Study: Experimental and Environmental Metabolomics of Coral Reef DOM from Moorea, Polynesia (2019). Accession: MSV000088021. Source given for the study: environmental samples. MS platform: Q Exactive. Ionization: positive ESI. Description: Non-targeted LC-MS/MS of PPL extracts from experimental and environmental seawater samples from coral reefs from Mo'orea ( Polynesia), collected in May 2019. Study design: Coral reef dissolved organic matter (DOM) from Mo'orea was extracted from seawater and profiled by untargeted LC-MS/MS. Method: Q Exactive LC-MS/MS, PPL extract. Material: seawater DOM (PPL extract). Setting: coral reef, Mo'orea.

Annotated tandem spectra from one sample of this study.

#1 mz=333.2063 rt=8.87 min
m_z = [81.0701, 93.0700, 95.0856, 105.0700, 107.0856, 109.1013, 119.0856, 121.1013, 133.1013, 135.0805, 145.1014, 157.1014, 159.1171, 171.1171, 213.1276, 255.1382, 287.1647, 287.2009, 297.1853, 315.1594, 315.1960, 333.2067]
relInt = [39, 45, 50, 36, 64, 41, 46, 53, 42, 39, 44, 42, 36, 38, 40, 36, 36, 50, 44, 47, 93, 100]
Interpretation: Level 3: related to the [M+H-H2O]+ ion of 7-hydroxy-10-(hydroxymethyl)-4,8,11,15-tetramethylbicyclo[11.2.0]pentadeca-4,8,14-trien-6-one, CC1=CC(=O)C(O)C(C)=CC(CO)C(C)CC2C=C(C)C2CC1, with +O2 (+31.9898 Da). Ion formula C20H29O4+. The formula is firmer than the structure.
Peak formulas, by exact mass: 333.2067 = C20H29O4+ (precursor) | 315.1960 = C20H27O3+ (H2O lost) | 297.1853 = C20H25O2+ (2 H2O lost) | 287.2009 = C19H27O2+ (CH2O2 lost) | 255.1382 = C17H19O2+ (C3H10O2 lost) | 213.1276 = C15H17O+ | 171.1171 = C13H15+ | 159.1171 = C12H15+ | 157.1014 = C12H13+ | 145.1014 = C11H13+ | 135.0805 = C9H11O+ | 133.1013 = C10H13+ | 121.1013 = C9H13+ | 119.0856 = C9H11+ | 109.1013 = C8H13+ | 107.0856 = C8H11+ | 105.0700 = C8H9+ | 95.0856 = C7H11+ | 93.0700 = C7H9+ | 81.0701 = C6H9+

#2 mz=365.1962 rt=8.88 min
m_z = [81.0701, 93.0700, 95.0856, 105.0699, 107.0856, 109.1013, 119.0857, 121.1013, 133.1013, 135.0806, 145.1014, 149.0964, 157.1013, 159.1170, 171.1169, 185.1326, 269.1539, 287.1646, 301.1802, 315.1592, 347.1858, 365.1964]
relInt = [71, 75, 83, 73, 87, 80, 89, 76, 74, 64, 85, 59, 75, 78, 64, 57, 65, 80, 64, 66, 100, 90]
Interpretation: Ion formula C20H29O6+; adduct and structure open.
Peak formulas, by exact mass: 365.1964 = C20H29O6+ (precursor) | 347.1858 = C20H27O5+ (H2O lost) | 315.1592 = C19H23O4+ (CH6O2 lost) | 301.1802 = C19H25O3+ (CH2O2 + H2O lost) | 287.1646 = C18H23O3+ (C2H6O3 lost) | 269.1539 = C18H21O2+ (C2H8O4 lost) | 185.1326 = C14H17+ | 171.1169 = C13H15+ | 159.1170 = C12H15+ | 157.1013 = C12H13+ | 149.0964 = C10H13O+ | 145.1014 = C11H13+ | 135.0806 = C9H11O+ | 133.1013 = C10H13+ | 121.1013 = C9H13+ | 119.0857 = C9H11+ | 109.1013 = C8H13+ | 107.0856 = C8H11+ | 105.0699 = C8H9+ | 95.0856 = C7H11+ | 93.0700 = C7H9+ | 81.0701 = C6H9+

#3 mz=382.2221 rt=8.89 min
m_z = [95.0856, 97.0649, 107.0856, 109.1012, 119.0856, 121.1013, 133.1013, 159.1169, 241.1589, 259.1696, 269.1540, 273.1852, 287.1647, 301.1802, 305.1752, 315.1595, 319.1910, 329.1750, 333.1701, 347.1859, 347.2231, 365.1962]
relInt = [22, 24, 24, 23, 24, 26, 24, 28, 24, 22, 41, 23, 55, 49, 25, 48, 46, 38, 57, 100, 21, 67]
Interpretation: C20H32NO6+; most likely C20H28O6 as [M+NH4]+. No structure assigned.
Peak formulas, by exact mass: 365.1962 = C20H29O6+ (NH3 lost) | 347.1859 = C20H27O5+ (H2O + NH3 lost) | 333.1701 = C19H25O5+ (CH7NO lost) | 329.1750 = C20H25O4+ (2 H2O + NH3 lost) | 319.1910 = C19H27O4+ (CH5NO2 lost) | 315.1595 = C19H23O4+ (CH9NO2 lost) | 305.1752 = C18H25O4+ (C2H7NO2 lost) | 301.1802 = C19H25O3+ (CH7NO3 lost) | 287.1647 = C18H23O3+ (C2H9NO3 lost) | 273.1852 = C18H25O2+ | 269.1540 = C18H21O2+ | 259.1696 = C17H23O2+ | 241.1589 = C17H21O+ | 159.1169 = C12H15+ | 133.1013 = C10H13+ | 121.1013 = C9H13+ | 119.0856 = C9H11+ | 109.1012 = C8H13+ | 107.0856 = C8H11+ | 97.0649 = C6H9O+ | 95.0856 = C7H11+

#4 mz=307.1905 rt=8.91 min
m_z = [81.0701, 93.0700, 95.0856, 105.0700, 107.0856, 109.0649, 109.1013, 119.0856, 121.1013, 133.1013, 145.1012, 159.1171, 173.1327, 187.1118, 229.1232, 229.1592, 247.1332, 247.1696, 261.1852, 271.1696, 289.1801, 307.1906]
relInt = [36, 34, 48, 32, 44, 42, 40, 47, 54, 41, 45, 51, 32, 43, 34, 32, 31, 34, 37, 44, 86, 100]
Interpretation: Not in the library, but it fragments like parthenolide (C=C1C(=O)OC2C1CCC(C)=CCCC1(C)OC21) offset by +58.0419 = +C3H6O. So [M+H]+ of C18H26O4. The scaffold is a hypothesis.
Peak formulas, by exact mass: 307.1906 = C18H27O4+ (precursor) | 289.1801 = C18H25O3+ (H2O lost) | 271.1696 = C18H23O2+ (2 H2O lost) | 261.1852 = C17H25O2+ (CH2O2 lost) | 247.1696 = C16H23O2+ (C2H4O2 lost) | 247.1332 = C15H19O3+ (C3H8O lost) | 229.1592 = C16H21O+ (C2H6O3 lost) | 229.1232 = C15H17O2+ (C3H10O2 lost) | 187.1118 = C13H15O+ | 159.1171 = C12H15+ | 145.1012 = C11H13+ | 133.1013 = C10H13+ | 121.1013 = C9H13+ | 119.0856 = C9H11+ | 109.1013 = C8H13+ | 109.0649 = C7H9O+ | 107.0856 = C8H11+ | 105.0700 = C8H9+ | 95.0856 = C7H11+ | 93.0700 = C7H9+ | 81.0701 = C6H9+

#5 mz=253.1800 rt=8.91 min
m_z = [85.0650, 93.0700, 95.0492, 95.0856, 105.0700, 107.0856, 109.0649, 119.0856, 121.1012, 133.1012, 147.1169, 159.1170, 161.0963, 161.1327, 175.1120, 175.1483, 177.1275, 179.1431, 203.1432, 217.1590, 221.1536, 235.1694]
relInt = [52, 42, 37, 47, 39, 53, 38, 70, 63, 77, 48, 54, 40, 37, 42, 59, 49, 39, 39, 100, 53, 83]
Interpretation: C15H25O3+; most likely C15H24O3 as [M+H]+. No structure assigned.
Peak formulas, by exact mass: 235.1694 = C15H23O2+ (H2O lost) | 221.1536 = C14H21O2+ (CH4O lost) | 217.1590 = C15H21O+ (2 H2O lost) | 203.1432 = C14H19O+ (CH6O2 lost) | 179.1431 = C12H19O+ (C3H6O2 lost) | 177.1275 = C12H17O+ (C3H8O2 lost) | 175.1483 = C13H19+ (C2H6O3 lost) | 175.1120 = C12H15O+ (C3H10O2 lost) | 161.1327 = C12H17+ (C3H8O3 lost) | 159.1170 = C12H15+ (C3H10O3 lost) | 147.1169 = C11H15+ | 133.1012 = C10H13+ | 121.1012 = C9H13+ | 119.0856 = C9H11+ | 109.0649 = C7H9O+ | 107.0856 = C8H11+ | 105.0700 = C8H9+ | 95.0856 = C7H11+ | 95.0492 = C6H7O+ | 93.0700 = C7H9+ | 85.0650 = C5H9O+
Structure candidates for C15H24O3 [M+H]+, most likely first: 7-methylidene-10-oxo-4-propan-2-ylundec-5-enoic acid, C=C(C=CC(CCC(=O)O)C(C)C)CCC(C)=O (6%) | CC1CCC2C(C)(C)OC3OC4(C)CCC1C32O4 (4%) | COC1CCC2(C)CCC3CC2(OC3(C)C)C1=O (4%) | not listed (86%)

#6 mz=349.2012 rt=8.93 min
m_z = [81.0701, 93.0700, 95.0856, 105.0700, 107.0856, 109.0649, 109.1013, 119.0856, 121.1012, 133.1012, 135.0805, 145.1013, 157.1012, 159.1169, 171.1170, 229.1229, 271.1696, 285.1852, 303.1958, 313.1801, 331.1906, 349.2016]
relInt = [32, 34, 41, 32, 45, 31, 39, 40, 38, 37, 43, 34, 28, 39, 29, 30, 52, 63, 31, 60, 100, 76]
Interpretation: Ion formula C20H29O5+; adduct and structure open.
Peak formulas, by exact mass: 349.2016 = C20H29O5+ (precursor) | 331.1906 = C20H27O4+ (H2O lost) | 313.1801 = C20H25O3+ (2 H2O lost) | 303.1958 = C19H27O3+ (CH2O2 lost) | 285.1852 = C19H25O2+ (CH2O2 + H2O lost) | 271.1696 = C18H23O2+ (C2H6O3 lost) | 229.1229 = C15H17O2+ | 171.1170 = C13H15+ | 159.1169 = C12H15+ | 157.1012 = C12H13+ | 145.1013 = C11H13+ | 135.0805 = C9H11O+ | 133.1012 = C10H13+ | 121.1012 = C9H13+ | 119.0856 = C9H11+ | 109.1013 = C8H13+ | 109.0649 = C7H9O+ | 107.0856 = C8H11+ | 105.0700 = C8H9+ | 95.0856 = C7H11+ | 93.0700 = C7H9+ | 81.0701 = C6H9+

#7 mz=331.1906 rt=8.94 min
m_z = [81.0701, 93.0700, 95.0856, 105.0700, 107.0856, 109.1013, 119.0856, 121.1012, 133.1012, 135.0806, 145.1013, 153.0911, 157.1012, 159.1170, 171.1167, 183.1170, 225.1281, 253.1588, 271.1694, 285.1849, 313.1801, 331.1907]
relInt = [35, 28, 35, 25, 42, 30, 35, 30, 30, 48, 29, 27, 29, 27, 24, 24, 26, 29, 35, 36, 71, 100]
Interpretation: Ion formula C20H27O4+; adduct and structure open.
Peak formulas, by exact mass: 331.1907 = C20H27O4+ (precursor) | 313.1801 = C20H25O3+ (H2O lost) | 285.1849 = C19H25O2+ (CH2O2 lost) | 271.1694 = C18H23O2+ (C2H4O2 lost) | 253.1588 = C18H21O+ (C2H6O3 lost) | 225.1281 = C16H17O+ | 183.1170 = C14H15+ | 171.1167 = C13H15+ | 159.1170 = C12H15+ | 157.1012 = C12H13+ | 153.0911 = C9H13O2+ | 145.1013 = C11H13+ | 135.0806 = C9H11O+ | 133.1012 = C10H13+ | 121.1012 = C9H13+ | 119.0856 = C9H11+ | 109.1013 = C8H13+ | 107.0856 = C8H11+ | 105.0700 = C8H9+ | 95.0856 = C7H11+ | 93.0700 = C7H9+ | 81.0701 = C6H9+

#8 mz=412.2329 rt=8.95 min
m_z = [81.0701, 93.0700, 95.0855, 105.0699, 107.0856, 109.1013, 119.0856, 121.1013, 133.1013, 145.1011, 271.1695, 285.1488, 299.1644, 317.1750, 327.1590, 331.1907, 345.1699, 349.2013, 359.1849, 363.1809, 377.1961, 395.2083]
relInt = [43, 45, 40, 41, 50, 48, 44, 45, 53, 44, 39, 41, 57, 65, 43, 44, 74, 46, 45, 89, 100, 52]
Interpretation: C21H34NO7+; most likely C21H30O7 as [M+NH4]+. No structure assigned.
Peak formulas, by exact mass: 377.1961 = C21H29O6+ (H2O + NH3 lost) | 363.1809 = C20H27O6+ (CH7NO lost) | 359.1849 = C21H27O5+ (2 H2O + NH3 lost) | 349.2013 = C20H29O5+ (CH5NO2 lost) | 345.1699 = C20H25O5+ (CH9NO2 lost) | 331.1907 = C20H27O4+ (CH7NO3 lost) | 327.1590 = C20H23O4+ (CH11NO3 lost) | 317.1750 = C19H25O4+ (C2H9NO3 lost) | 299.1644 = C19H23O3+ | 285.1488 = C18H21O3+ | 271.1695 = C18H23O2+ | 145.1011 = C11H13+ | 133.1013 = C10H13+ | 121.1013 = C9H13+ | 119.0856 = C9H11+ | 109.1013 = C8H13+ | 107.0856 = C8H11+ | 105.0699 = C8H9+ | 95.0855 = C7H11+ | 93.0700 = C7H9+ | 81.0701 = C6H9+

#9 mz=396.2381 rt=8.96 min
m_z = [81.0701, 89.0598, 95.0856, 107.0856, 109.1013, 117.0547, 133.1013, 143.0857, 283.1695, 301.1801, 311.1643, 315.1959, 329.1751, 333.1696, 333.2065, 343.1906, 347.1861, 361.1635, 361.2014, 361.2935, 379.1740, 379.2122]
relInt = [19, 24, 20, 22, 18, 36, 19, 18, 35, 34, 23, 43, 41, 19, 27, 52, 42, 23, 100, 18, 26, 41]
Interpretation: C21H34NO6+; most likely C21H30O6 as [M+NH4]+. No structure assigned.
Peak formulas, by exact mass: 379.2122 = C21H31O6+ (NH3 lost) | 361.2014 = C21H29O5+ (H2O + NH3 lost) | 347.1861 = C20H27O5+ (CH7NO lost) | 343.1906 = C21H27O4+ (2 H2O + NH3 lost) | 333.2065 = C20H29O4+ (CH5NO2 lost) | 333.1696 = C19H25O5+ (C2H9NO lost) | 329.1751 = C20H25O4+ (CH9NO2 lost) | 315.1959 = C20H27O3+ (CH7NO3 lost) | 311.1643 = C20H23O3+ (CH11NO3 lost) | 301.1801 = C19H25O3+ (C2H9NO3 lost) | 283.1695 = C19H23O2+ | 143.0857 = C11H11+ | 133.1013 = C10H13+ | 117.0547 = C5H9O3+ | 109.1013 = C8H13+ | 107.0856 = C8H11+ | 95.0856 = C7H11+ | 81.0701 = C6H9+

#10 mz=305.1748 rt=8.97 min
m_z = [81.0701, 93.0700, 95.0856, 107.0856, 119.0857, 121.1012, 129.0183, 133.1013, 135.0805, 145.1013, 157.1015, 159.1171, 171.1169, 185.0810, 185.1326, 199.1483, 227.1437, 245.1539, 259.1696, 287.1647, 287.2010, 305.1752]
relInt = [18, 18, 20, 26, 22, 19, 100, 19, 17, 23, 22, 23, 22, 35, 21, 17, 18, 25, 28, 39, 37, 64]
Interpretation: Ion formula C18H25O4+; adduct and structure open.
Peak formulas, by exact mass: 305.1752 = C18H25O4+ (precursor) | 287.1647 = C18H23O3+ (H2O lost) | 259.1696 = C17H23O2+ (CH2O2 lost) | 245.1539 = C16H21O2+ (C2H4O2 lost) | 227.1437 = C16H19O+ (C2H6O3 lost) | 199.1483 = C15H19+ | 185.1326 = C14H17+ | 185.0810 = C9H13O4+ | 171.1169 = C13H15+ | 159.1171 = C12H15+ | 157.1015 = C12H13+ | 145.1013 = C11H13+ | 135.0805 = C9H11O+ | 133.1013 = C10H13+ | 129.0183 = C5H5O4+ | 121.1012 = C9H13+ | 119.0857 = C9H11+ | 107.0856 = C8H11+ | 95.0856 = C7H11+ | 93.0700 = C7H9+ | 81.0701 = C6H9+

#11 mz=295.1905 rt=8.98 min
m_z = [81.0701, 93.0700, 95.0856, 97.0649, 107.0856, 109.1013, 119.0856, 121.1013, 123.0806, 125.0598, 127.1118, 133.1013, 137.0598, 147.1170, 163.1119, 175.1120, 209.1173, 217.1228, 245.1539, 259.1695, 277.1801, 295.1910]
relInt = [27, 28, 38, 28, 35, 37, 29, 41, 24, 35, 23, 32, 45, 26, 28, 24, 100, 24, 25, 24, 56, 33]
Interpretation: Ion formula C17H27O4+; adduct and structure open.
Peak formulas, by exact mass: 295.1910 = C17H27O4+ (precursor) | 277.1801 = C17H25O3+ (H2O lost) | 259.1695 = C17H23O2+ (2 H2O lost) | 245.1539 = C16H21O2+ (CH6O2 lost) | 217.1228 = C14H17O2+ (C3H10O2 lost) | 209.1173 = C12H17O3+ (C5H10O lost) | 175.1120 = C12H15O+ | 163.1119 = C11H15O+ | 147.1170 = C11H15+ | 137.0598 = C8H9O2+ | 133.1013 = C10H13+ | 127.1118 = C8H15O+ | 125.0598 = C7H9O2+ | 123.0806 = C8H11O+ | 121.1013 = C9H13+ | 119.0856 = C9H11+ | 109.1013 = C8H13+ | 107.0856 = C8H11+ | 97.0649 = C6H9O+ | 95.0856 = C7H11+ | 93.0700 = C7H9+ | 81.0701 = C6H9+

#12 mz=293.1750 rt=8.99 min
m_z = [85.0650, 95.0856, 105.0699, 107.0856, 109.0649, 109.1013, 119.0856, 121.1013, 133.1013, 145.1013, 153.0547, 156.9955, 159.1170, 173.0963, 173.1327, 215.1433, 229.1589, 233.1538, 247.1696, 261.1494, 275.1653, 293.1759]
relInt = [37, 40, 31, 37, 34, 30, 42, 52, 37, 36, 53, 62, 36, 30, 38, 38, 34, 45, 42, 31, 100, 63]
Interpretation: Ion formula C17H25O4+; adduct and structure open.
Peak formulas, by exact mass: 293.1759 = C17H25O4+ (precursor) | 275.1653 = C17H23O3+ (H2O lost) | 261.1494 = C16H21O3+ (CH4O lost) | 247.1696 = C16H23O2+ (CH2O2 lost) | 233.1538 = C15H21O2+ (C2H4O2 lost) | 229.1589 = C16H21O+ (CH2O2 + H2O lost) | 215.1433 = C15H19O+ (C2H6O3 lost) | 173.1327 = C13H17+ | 173.0963 = C12H13O+ | 159.1170 = C12H15+ | 153.0547 = C8H9O3+ | 145.1013 = C11H13+ | 133.1013 = C10H13+ | 121.1013 = C9H13+ | 119.0856 = C9H11+ | 109.1013 = C8H13+ | 109.0649 = C7H9O+ | 107.0856 = C8H11+ | 105.0699 = C8H9+ | 95.0856 = C7H11+ | 85.0650 = C5H9O+

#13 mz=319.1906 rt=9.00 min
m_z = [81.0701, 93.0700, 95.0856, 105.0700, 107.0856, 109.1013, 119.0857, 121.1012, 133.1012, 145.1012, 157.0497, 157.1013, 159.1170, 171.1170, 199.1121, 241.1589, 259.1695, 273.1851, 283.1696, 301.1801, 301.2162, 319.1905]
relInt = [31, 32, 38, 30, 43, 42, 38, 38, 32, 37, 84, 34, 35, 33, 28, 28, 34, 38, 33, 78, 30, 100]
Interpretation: Ion formula C19H27O4+; adduct and structure open.
Peak formulas, by exact mass: 319.1905 = C19H27O4+ (precursor) | 301.1801 = C19H25O3+ (H2O lost) | 283.1696 = C19H23O2+ (2 H2O lost) | 273.1851 = C18H25O2+ (CH2O2 lost) | 259.1695 = C17H23O2+ (C2H4O2 lost) | 241.1589 = C17H21O+ (C2H6O3 lost) | 199.1121 = C14H15O+ | 171.1170 = C13H15+ | 159.1170 = C12H15+ | 157.1013 = C12H13+ | 157.0497 = C7H9O4+ | 145.1012 = C11H13+ | 133.1012 = C10H13+ | 121.1012 = C9H13+ | 119.0857 = C9H11+ | 109.1013 = C8H13+ | 107.0856 = C8H11+ | 105.0700 = C8H9+ | 95.0856 = C7H11+ | 93.0700 = C7H9+ | 81.0701 = C6H9+

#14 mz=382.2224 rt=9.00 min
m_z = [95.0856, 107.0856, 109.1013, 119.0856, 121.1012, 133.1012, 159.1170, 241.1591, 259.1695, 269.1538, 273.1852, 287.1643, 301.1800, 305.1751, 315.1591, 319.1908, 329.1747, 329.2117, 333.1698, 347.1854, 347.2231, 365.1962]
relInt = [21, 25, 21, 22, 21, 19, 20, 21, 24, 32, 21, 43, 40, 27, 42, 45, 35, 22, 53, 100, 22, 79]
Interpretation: C20H32NO6+; most likely C20H28O6 as [M+NH4]+. No structure assigned.
Peak formulas, by exact mass: 365.1962 = C20H29O6+ (NH3 lost) | 347.1854 = C20H27O5+ (H2O + NH3 lost) | 333.1698 = C19H25O5+ (CH7NO lost) | 329.1747 = C20H25O4+ (2 H2O + NH3 lost) | 319.1908 = C19H27O4+ (CH5NO2 lost) | 315.1591 = C19H23O4+ (CH9NO2 lost) | 305.1751 = C18H25O4+ (C2H7NO2 lost) | 301.1800 = C19H25O3+ (CH7NO3 lost) | 287.1643 = C18H23O3+ (C2H9NO3 lost) | 273.1852 = C18H25O2+ | 269.1538 = C18H21O2+ | 259.1695 = C17H23O2+ | 241.1591 = C17H21O+ | 159.1170 = C12H15+ | 133.1012 = C10H13+ | 121.1012 = C9H13+ | 119.0856 = C9H11+ | 109.1013 = C8H13+ | 107.0856 = C8H11+ | 95.0856 = C7H11+

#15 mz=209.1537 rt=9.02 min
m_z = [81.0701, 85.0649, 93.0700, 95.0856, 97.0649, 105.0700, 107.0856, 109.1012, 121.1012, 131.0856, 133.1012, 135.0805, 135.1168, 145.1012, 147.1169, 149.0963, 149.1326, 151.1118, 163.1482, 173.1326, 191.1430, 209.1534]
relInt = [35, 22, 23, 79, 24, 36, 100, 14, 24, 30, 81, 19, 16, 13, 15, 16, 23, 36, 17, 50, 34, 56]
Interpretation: Ion formula C13H21O2+; adduct and structure open.
Peak formulas, by exact mass: 209.1534 = C13H21O2+ (precursor) | 191.1430 = C13H19O+ (H2O lost) | 173.1326 = C13H17+ (2 H2O lost) | 163.1482 = C12H19+ (CH2O2 lost) | 151.1118 = C10H15O+ (C3H6O lost) | 149.1326 = C11H17+ (C2H4O2 lost) | 149.0963 = C10H13O+ (C3H8O lost) | 147.1169 = C11H15+ (C2H6O2 lost) | 145.1012 = C11H13+ (C2H8O2 lost) | 135.1168 = C10H15+ (C3H6O2 lost) | 135.0805 = C9H11O+ (C4H10O lost) | 133.1012 = C10H13+ (C3H8O2 lost) | 131.0856 = C10H11+ (C3H10O2 lost) | 121.1012 = C9H13+ (C4H8O2 lost) | 109.1012 = C8H13+ | 107.0856 = C8H11+ | 105.0700 = C8H9+ | 97.0649 = C6H9O+ | 95.0856 = C7H11+ | 93.0700 = C7H9+ | 85.0649 = C5H9O+ | 81.0701 = C6H9+

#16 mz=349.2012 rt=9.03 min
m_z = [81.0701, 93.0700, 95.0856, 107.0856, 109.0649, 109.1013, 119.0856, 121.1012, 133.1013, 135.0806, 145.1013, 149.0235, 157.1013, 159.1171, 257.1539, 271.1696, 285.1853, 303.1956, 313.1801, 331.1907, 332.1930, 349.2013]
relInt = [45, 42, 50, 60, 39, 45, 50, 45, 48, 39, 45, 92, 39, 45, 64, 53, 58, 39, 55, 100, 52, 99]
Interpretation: Ion formula C20H29O5+; adduct and structure open.
Peak formulas, by exact mass: 349.2013 = C20H29O5+ (precursor) | 331.1907 = C20H27O4+ (H2O lost) | 313.1801 = C20H25O3+ (2 H2O lost) | 303.1956 = C19H27O3+ (CH2O2 lost) | 285.1853 = C19H25O2+ (CH2O2 + H2O lost) | 271.1696 = C18H23O2+ (C2H6O3 lost) | 257.1539 = C17H21O2+ (C3H8O3 lost) | 159.1171 = C12H15+ | 157.1013 = C12H13+ | 149.0235 = C8H5O3+ | 145.1013 = C11H13+ | 135.0806 = C9H11O+ | 133.1013 = C10H13+ | 121.1012 = C9H13+ | 119.0856 = C9H11+ | 109.1013 = C8H13+ | 109.0649 = C7H9O+ | 107.0856 = C8H11+ | 95.0856 = C7H11+ | 93.0700 = C7H9+ | 81.0701 = C6H9+

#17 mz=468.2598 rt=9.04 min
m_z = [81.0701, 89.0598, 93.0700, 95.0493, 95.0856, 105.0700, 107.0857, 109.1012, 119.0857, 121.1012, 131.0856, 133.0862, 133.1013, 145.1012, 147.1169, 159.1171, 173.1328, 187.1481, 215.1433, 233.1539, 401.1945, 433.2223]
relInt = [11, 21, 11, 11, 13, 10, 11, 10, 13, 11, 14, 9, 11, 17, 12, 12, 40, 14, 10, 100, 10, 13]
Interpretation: C24H38NO8+; most likely C24H34O8 as [M+NH4]+. No structure assigned.
Peak formulas, by exact mass: 433.2223 = C24H33O7+ (H2O + NH3 lost) | 233.1539 = C15H21O2+ | 215.1433 = C15H19O+ | 187.1481 = C14H19+ | 173.1328 = C13H17+ | 159.1171 = C12H15+ | 147.1169 = C11H15+ | 145.1012 = C11H13+ | 133.1013 = C10H13+ | 133.0862 = C6H13O3+ | 131.0856 = C10H11+ | 121.1012 = C9H13+ | 119.0857 = C9H11+ | 109.1012 = C8H13+ | 107.0857 = C8H11+ | 105.0700 = C8H9+ | 95.0856 = C7H11+ | 95.0493 = C6H7O+ | 93.0700 = C7H9+ | 89.0598 = C4H9O2+ | 81.0701 = C6H9+

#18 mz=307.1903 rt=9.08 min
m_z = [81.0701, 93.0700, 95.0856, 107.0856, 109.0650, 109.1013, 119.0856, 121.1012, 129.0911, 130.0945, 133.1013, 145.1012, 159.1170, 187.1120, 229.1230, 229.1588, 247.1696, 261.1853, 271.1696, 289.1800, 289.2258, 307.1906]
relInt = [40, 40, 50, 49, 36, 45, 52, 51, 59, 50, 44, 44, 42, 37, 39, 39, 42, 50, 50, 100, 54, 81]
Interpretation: Ion formula C18H27O4+; adduct and structure open.
Peak formulas, by exact mass: 307.1906 = C18H27O4+ (precursor) | 289.1800 = C18H25O3+ (H2O lost) | 271.1696 = C18H23O2+ (2 H2O lost) | 261.1853 = C17H25O2+ (CH2O2 lost) | 247.1696 = C16H23O2+ (C2H4O2 lost) | 229.1588 = C16H21O+ (C2H6O3 lost) | 229.1230 = C15H17O2+ (C3H10O2 lost) | 187.1120 = C13H15O+ | 159.1170 = C12H15+ | 145.1012 = C11H13+ | 133.1013 = C10H13+ | 129.0911 = C7H13O2+ | 121.1012 = C9H13+ | 119.0856 = C9H11+ | 109.1013 = C8H13+ | 109.0650 = C7H9O+ | 107.0856 = C8H11+ | 95.0856 = C7H11+ | 93.0700 = C7H9+ | 81.0701 = C6H9+

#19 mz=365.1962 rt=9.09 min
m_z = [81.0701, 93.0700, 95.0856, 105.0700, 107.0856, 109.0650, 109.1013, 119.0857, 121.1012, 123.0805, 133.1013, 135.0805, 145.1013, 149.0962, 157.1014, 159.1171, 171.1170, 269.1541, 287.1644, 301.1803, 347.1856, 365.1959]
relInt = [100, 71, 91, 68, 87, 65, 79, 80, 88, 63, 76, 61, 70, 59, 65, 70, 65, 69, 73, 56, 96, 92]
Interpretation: Ion formula C20H29O6+; adduct and structure open.
Peak formulas, by exact mass: 365.1959 = C20H29O6+ (precursor) | 347.1856 = C20H27O5+ (H2O lost) | 301.1803 = C19H25O3+ (CH2O2 + H2O lost) | 287.1644 = C18H23O3+ (C2H6O3 lost) | 269.1541 = C18H21O2+ (C2H8O4 lost) | 171.1170 = C13H15+ | 159.1171 = C12H15+ | 157.1014 = C12H13+ | 149.0962 = C10H13O+ | 145.1013 = C11H13+ | 135.0805 = C9H11O+ | 133.1013 = C10H13+ | 123.0805 = C8H11O+ | 121.1012 = C9H13+ | 119.0857 = C9H11+ | 109.1013 = C8H13+ | 109.0650 = C7H9O+ | 107.0856 = C8H11+ | 105.0700 = C8H9+ | 95.0856 = C7H11+ | 93.0700 = C7H9+ | 81.0701 = C6H9+

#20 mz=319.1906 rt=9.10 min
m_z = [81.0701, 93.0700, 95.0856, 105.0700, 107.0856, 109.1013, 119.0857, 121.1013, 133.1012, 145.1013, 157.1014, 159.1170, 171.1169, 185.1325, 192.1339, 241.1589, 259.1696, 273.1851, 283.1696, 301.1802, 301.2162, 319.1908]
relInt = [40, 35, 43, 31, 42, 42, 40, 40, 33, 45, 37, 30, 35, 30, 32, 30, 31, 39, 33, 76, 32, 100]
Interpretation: Ion formula C19H27O4+; adduct and structure open.
Peak formulas, by exact mass: 319.1908 = C19H27O4+ (precursor) | 301.1802 = C19H25O3+ (H2O lost) | 283.1696 = C19H23O2+ (2 H2O lost) | 273.1851 = C18H25O2+ (CH2O2 lost) | 259.1696 = C17H23O2+ (C2H4O2 lost) | 241.1589 = C17H21O+ (C2H6O3 lost) | 185.1325 = C14H17+ | 171.1169 = C13H15+ | 159.1170 = C12H15+ | 157.1014 = C12H13+ | 145.1013 = C11H13+ | 133.1012 = C10H13+ | 121.1013 = C9H13+ | 119.0857 = C9H11+ | 109.1013 = C8H13+ | 107.0856 = C8H11+ | 105.0700 = C8H9+ | 95.0856 = C7H11+ | 93.0700 = C7H9+ | 81.0701 = C6H9+
